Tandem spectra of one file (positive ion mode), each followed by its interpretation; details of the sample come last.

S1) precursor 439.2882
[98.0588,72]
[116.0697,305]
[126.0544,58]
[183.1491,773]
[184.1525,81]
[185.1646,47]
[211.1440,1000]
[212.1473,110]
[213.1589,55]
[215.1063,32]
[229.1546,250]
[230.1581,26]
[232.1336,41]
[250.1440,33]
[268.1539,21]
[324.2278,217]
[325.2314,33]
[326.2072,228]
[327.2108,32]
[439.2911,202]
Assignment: Ion C22H39N4O5+, likely [M+H]+ of C22H38N4O5; structure open. Confidence 0.96. RT 5.2 min.
Peak assignments: 439.2911: C22H39N4O5+ precursor | 324.2278: C17H30N3O3+ (loss of C5H9NO2) | 232.1336: C14H18NO2+ | 229.1546: C11H21N2O3+ | 213.1589: C11H21N2O2+ | 211.1440: C11H19N2O2+ | 185.1646: C10H21N2O+ | 183.1491: C10H19N2O+ | 126.0544: C6H8NO2+ | 116.0697: C5H10NO2+ | 98.0588: C5H8NO+
Structure candidates for C22H38N4O5 [M+H]+, most likely first: CC(C)CC(N)C(=O)N1CCCC1C(=O)NC(CC(C)C)C(=O)N1CCCC1C(=O)O (in silico) 7% | CCC(C)C(N)C(=O)N1CCCC1C(=O)NC(CC(C)C)C(=O)N1CCCC1C(=O)O (in silico) 4% | CCC(C)C(NC(=O)C1CCCN1C(=O)C(N)CC(C)C)C(=O)N1CCCC1C(=O)O (in silico) 3% | not listed 86%

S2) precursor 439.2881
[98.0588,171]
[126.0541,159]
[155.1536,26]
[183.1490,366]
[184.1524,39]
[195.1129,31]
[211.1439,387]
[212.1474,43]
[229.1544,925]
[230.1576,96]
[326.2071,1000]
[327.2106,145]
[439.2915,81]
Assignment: Ion C22H39N4O5+, likely [M+H]+ of C22H38N4O5; structure open. Confidence 0.99. RT 5.0 min.
Peak assignments: 439.2915: C22H39N4O5+ precursor | 229.1544: C11H21N2O3+ | 211.1439: C11H19N2O2+ | 183.1490: C10H19N2O+ | 126.0541: C6H8NO2+ | 98.0588: C5H8NO+
Structure candidates for C22H38N4O5 [M+H]+, most likely first: CC(C)CC(N)C(=O)N1CCCC1C(=O)N1CCCC1C(=O)NC(CC(C)C)C(=O)O 9% | CCC(C)C(N)C(=O)N1CCCC1C(=O)N1CCCC1C(=O)NC(CC(C)C)C(=O)O (in silico) 7% | CCC(C)C(NC(=O)C1CCCN1C(=O)C1CCCN1C(=O)C(N)CC(C)C)C(=O)O (in silico) 4% | CCC(C)C(N)C(=O)N1CCCC1C(=O)N1CCCC1C(=O)NC(C(=O)O)C(C)CC (in silico) 4% | not listed 76%

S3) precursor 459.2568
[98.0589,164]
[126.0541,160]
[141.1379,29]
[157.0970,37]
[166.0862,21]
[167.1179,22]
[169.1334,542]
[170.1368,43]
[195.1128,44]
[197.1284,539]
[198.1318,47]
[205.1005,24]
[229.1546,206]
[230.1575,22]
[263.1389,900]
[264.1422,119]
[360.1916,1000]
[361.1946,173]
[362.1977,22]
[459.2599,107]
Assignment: Ion C24H35N4O5+, likely [M+H]+ of C24H34N4O5; structure open. Confidence 1.00. RT 4.8 min.
Peak assignments: 459.2599: C24H35N4O5+ precursor | 360.1916: C19H26N3O4+ (loss of C5H9NO) | 197.1284: C10H17N2O2+ | 195.1128: C10H15N2O2+ | 169.1334: C9H17N2O+ | 126.0541: C6H8NO2+ | 98.0589: C5H8NO+
Structure candidates for C24H34N4O5 [M+H]+, most likely first: CC(C)C(N)C(=O)N1CCCC1C(=O)N1CCCC1C(=O)NC(Cc1ccccc1)C(=O)O (in silico) 23% | not listed 77%

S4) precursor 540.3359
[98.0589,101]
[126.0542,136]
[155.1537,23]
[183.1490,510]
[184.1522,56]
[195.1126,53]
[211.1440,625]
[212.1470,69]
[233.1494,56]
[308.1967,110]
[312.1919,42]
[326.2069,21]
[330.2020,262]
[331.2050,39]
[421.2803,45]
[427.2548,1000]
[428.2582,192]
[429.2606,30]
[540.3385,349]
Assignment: Ion C26H46N5O7+, likely [M+H]+ of C26H45N5O7; structure open. Class: Polypeptides. Confidence 0.98. RT 4.9 min.
Peak assignments: 540.3385: C26H46N5O7+ precursor | 421.2803: C22H37N4O4+ (loss of C4H9NO3) | 312.1919: C15H26N3O4+ | 308.1967: C16H26N3O3+ | 233.1494: C10H21N2O4+ | 211.1440: C11H19N2O2+ | 195.1126: C10H15N2O2+ | 183.1490: C10H19N2O+ | 126.0542: C6H8NO2+ | 98.0589: C5H8NO+
Structure candidates for C26H45N5O7 [M+H]+, most likely first: CCC(C)C(N)C(=O)N1CCCC1C(=O)N1CCCC1C(=O)NC(CC(C)C)C(=O)NC(C(=O)O)C(C)O 46% | CCC(C)C(N)C(=O)N1CCCC1C(=O)N1CCCC1C(=O)NC(C(=O)NC(C(=O)O)C(C)O)C(C)CC (in silico) 4% | CC(C)CC(N)C(=O)N1CCCC1C(=O)N1CCCC1C(=O)NC(CC(C)C)C(=O)NC(C(=O)O)C(C)O (in silico) 3% | not listed 47%

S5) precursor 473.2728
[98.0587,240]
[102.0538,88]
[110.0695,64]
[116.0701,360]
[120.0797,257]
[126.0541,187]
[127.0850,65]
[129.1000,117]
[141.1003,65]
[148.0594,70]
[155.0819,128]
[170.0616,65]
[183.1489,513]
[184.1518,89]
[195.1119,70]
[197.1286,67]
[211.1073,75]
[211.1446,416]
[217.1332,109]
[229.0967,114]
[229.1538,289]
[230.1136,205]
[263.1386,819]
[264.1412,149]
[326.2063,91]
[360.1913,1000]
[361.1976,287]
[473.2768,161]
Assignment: Ion C25H37N4O5+, likely [M+H]+ of C25H36N4O5; structure open. Confidence 0.98. RT 5.3 min.
Peak assignments: 473.2768: C25H37N4O5+ precursor | 229.1538: C11H21N2O3+ | 229.0967: C13H13N2O2+ | 217.1332: C13H17N2O+ | 211.1073: C10H15N2O3+ | 197.1286: C10H17N2O2+ | 195.1119: C10H15N2O2+ | 183.1489: C10H19N2O+ | 155.0819: C7H11N2O2+ | 148.0594: C5H10NO4+ | 141.1003: C7H13N2O+ | 129.1000: C6H13N2O+ | 127.0850: C6H11N2O+ | 126.0541: C6H8NO2+ | 116.0701: C5H10NO2+ | 110.0695: C5H8N3+ | 102.0538: C4H8NO2+ | 98.0587: C5H8NO+

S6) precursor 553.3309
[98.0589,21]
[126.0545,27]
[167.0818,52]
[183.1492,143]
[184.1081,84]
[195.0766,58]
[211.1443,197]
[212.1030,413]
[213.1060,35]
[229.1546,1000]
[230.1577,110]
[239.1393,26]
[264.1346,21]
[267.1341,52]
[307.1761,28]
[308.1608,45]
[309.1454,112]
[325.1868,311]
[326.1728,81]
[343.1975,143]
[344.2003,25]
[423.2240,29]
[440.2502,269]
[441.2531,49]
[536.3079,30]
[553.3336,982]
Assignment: Ion C26H45N6O7+, likely [M+H]+ of C26H44N6O7; structure open. Confidence 1.00. RT 4.8 min.
Peak assignments: 553.3336: C26H45N6O7+ precursor | 326.1728: C15H24N3O5+ | 325.1868: C15H25N4O4+ | 309.1454: C15H21N2O5+ | 308.1608: C15H22N3O4+ | 211.1443: C11H19N2O2+ | 195.0766: C9H11N2O3+ | 184.1081: C8H14N3O2+ | 183.1492: C10H19N2O+ | 167.0818: C8H11N2O2+

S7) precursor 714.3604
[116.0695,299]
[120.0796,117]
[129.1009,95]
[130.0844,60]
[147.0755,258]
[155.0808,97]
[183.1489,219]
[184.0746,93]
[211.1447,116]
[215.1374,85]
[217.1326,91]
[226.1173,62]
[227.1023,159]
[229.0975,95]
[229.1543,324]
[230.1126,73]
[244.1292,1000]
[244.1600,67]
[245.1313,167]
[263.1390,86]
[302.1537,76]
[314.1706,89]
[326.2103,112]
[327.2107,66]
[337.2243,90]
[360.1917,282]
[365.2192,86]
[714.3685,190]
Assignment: No confident match or formula. RT 5.9 min.

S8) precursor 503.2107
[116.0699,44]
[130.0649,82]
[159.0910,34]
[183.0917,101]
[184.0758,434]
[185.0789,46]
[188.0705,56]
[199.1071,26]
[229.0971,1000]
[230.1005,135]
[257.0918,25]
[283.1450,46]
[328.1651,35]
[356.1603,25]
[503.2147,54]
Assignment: No confident match or formula. RT 5.5 min.

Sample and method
Source: Photorhabdus or Xenorhabdus
Acquired on: impact
Preparation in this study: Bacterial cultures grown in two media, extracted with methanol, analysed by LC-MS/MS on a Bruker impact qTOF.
Extract: methanol
Material: bacterial culture extract
Method: Bruker impact qTOF LC-MS/MS
Project: PhotoXeno Thai screen
